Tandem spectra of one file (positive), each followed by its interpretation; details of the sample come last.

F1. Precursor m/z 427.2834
<10%: m/z 143.085 [C11H11+],147.080 [C10H11O+],227.143 [C16H19O+],370.283
10-40%: m/z 81.070 [C6H9+],93.070 [C7H9+],95.085 [C7H11+],105.070 [C8H9+],107.086 [C8H11+],109.101 [C8H13+],119.085 [C9H11+],121.101 [C9H13+],123.117 [C9H15+],131.086 [C10H11+],133.101 [C10H13+],135.117 [C10H15+],137.132 [C10H17+],145.064 [C10H9O+],145.101 [C11H13+],149.132 [C11H17+],157.101 [C12H13+],159.080 [C11H11O+],161.060 [C10H9O2+],163.075 [C10H11O2+],163.148 [C12H19+],183.116 [C14H15+],192.183,213.128 [C15H17O+],229.123 [C15H17O2+],243.138 [C16H19O2+],368.267
>40%: m/z 191.179,351.269 [C25H35O+],367.264 [C25H35O2+],369.279 [C25H37O2+],427.286 [precursor]
Result: The ion is C27H39O4+. Retention 870 s.

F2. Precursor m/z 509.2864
<10%: m/z 95.085 [C7H11+],104.106,109.101 [C8H13+],184.072 [C9H12O4+•],191.180,194.118,206.117,208.133,220.132,351.268 [C25H35O+],369.275 [C23H38NaO2+],391.261,440.317,450.338,451.282
>40%: m/z 509.287 [precursor]
Result: Likely formula C29H42O6 ([M+Na]+, ion C29H42NaO6+). Retention 872 s.

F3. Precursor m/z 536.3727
<10%: m/z 95.085 [C7H11+],109.101 [C8H13+],184.073 [C9H12O4+•],191.178,367.263 [C25H35O2+],427.284 [C27H39O4+],487.342,502.335,518.361 [C34H48NO3+]
10-40%: m/z 105.069 [C8H9+],468.326 [C33H42NO+],469.329,486.336 [C33H44NO2+]
>40%: m/z 536.373 [precursor]
Result: Best ion formula, uncertain: C34H50NO4+. Retention 873 s.

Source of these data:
Sample origin: Hyrtios (sponge)
Study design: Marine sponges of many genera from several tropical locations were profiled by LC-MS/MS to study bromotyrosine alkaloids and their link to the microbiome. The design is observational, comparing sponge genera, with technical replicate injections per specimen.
Sample: setting: Solomon Islands; method: C18 reversed phase, positive ESI, Bruker ImpactII Qq-TOF; material: frozen sponge tissue; extract: dichloromethane-methanol (1:1)
Study: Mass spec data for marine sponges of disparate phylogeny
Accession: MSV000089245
